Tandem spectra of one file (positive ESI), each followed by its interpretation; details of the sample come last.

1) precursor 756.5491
1) 169.1967 : 0.10
2) 175.0304 : 0.10
3) 184.0730 : 1.00
4) 203.0706 : 0.10 C12H11O3+
5) 272.2327 : 0.12
6) 298.8121 : 0.10
7) 337.2735 : 0.13 C21H37O3+
8) 361.2772 : 0.15 C26H35N+•
9) 361.3225 : 0.13
10) 385.2705 : 0.10 C18H42O6P+
11) 394.0129 : 0.12
12) 470.1175 : 0.11
13) 502.8301 : 0.10
14) 525.2849 : 0.10
15) 541.6973 : 0.13
16) 573.4911 : 0.14
17) 596.3904 : 0.13
18) 756.5432 : 0.11
Assignment: phosphatidylcholine; PC 34:3; C42H78NO8P; [M+H]+. Sum composition; the individual chains are not resolved. RT = 420 s

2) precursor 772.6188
1) 104.1125 : 0.16
2) 121.1027 : 0.12
3) 124.9983 : 0.12
4) 135.1125 : 0.13
5) 184.0736 : 1.00
6) 185.0774 : 0.14
7) 265.2456 : 0.14
8) 288.8619 : 0.14
9) 312.9751 : 0.13
10) 337.2657 : 0.15
11) 339.2986 : 0.13
12) 342.9112 : 0.11
13) 383.2631 : 0.13
14) 490.2143 : 0.11
15) 541.9187 : 0.16
16) 679.1548 : 0.14
17) 710.5568 : 0.12 C42H79O6P+•
18) 727.4860 : 0.16
Assignment: Lipid: PC O-36:2 (C44H86NO7P, [M+H]+). RT = 431 s

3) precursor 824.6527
1) 86.0980 : 0.08
2) 120.9672 : 0.10
3) 149.1381 : 0.08
4) 184.0741 : 1.00
5) 185.0826 : 0.14 C12H11NO+•
6) 216.9220 : 0.08
7) 218.0536 : 0.09
8) 305.9785 : 0.10
9) 552.5030 : 0.11
10) 617.2158 : 0.08
11) 708.5242 : 0.08
12) 750.4852 : 0.08
13) 755.5294 : 0.09
14) 756.5368 : 0.13
15) 768.5861 : 0.11 C44H83NO7P+ (loss of C4H8)
16) 783.5826 : 0.08
17) 790.4141 : 0.09
18) 822.6422 : 0.08
Assignment: Lipid: PC O-40:4 (C48H90NO7P, [M+H]+). Sum composition; the individual chains are not resolved. RT = 532 s

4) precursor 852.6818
1) 72.9114 : 0.16
2) 183.8384 : 0.14
3) 184.0730 : 1.00
4) 184.1161 : 0.15
5) 189.0115 : 0.22
6) 284.0010 : 0.13
7) 302.9740 : 0.12
8) 316.8771 : 0.13
9) 361.2809 : 0.16
10) 366.1373 : 0.13
11) 421.3957 : 0.12
12) 467.8530 : 0.12
13) 725.5558 : 0.13
14) 793.5891 : 0.15
15) 795.6174 : 0.13 C46H86NO7P+•
16) 808.0029 : 0.12
17) 832.4902 : 0.13
18) 852.6829 : 0.13 C50H95NO7P+ (precursor)
Assignment: ether phosphatidylcholine; PC O-42:4; C50H94NO7P; [M+H]+. RT = 546 s

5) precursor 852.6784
1) 157.1323 : 0.12
2) 177.9115 : 0.12
3) 184.0723 : 1.00
4) 185.0783 : 0.10
5) 283.9980 : 0.10
6) 322.9179 : 0.10
7) 336.9780 : 0.11
8) 343.0002 : 0.11
9) 416.8136 : 0.11
10) 427.1612 : 0.10
11) 497.0876 : 0.10
12) 514.0541 : 0.11
13) 601.5184 : 0.11 C39H69O4+
14) 773.7183 : 0.11
15) 807.5411 : 0.10
16) 808.0178 : 0.18
17) 808.5187 : 0.10
18) 852.6827 : 0.11 C50H95NO7P+ (precursor)
Assignment: Level 3: PC O-42:4 | C50H94NO7P | [M+H]+. RT = 549 s

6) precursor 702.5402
1) 48.9028 : 0.09
2) 121.1029 : 0.08
3) 155.1748 : 0.08
4) 172.8413 : 0.09
5) 184.0741 : 0.54
6) 184.1462 : 0.09
7) 200.1268 : 0.09 C10H18NO3+
8) 204.1343 : 0.09
9) 284.2890 : 0.09
10) 337.2717 : 0.14 C21H37O3+
11) 339.2869 : 1.00 C21H39O3+
12) 340.2912 : 0.18
13) 364.2612 : 0.13
14) 365.2573 : 0.10 C21H35NO4+•
15) 393.1019 : 0.09
16) 462.2971 : 0.11 C23H45NO6P+
17) 563.5320 : 0.12
18) 702.5389 : 0.09 C39H77NO7P+ (precursor)
Assignment: Ion formula probably C39H77NO7P+. Class: Glycerophospholipids. Confidence 0.78. RT = 584 s

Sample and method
Organism: Homo sapiens
Instrument: maXis
Study design: Cross-sectional and some longitudinal sputum samples from adult patients were profiled by untargeted LC-MS/MS to relate sputum metabolome to disease severity and microbiome. Samples were extracted with ethyl acetate/methanol and with ethanol.
Method: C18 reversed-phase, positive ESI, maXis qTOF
Material: sputum
Data set: Cross Sectional CF Sputum Samples
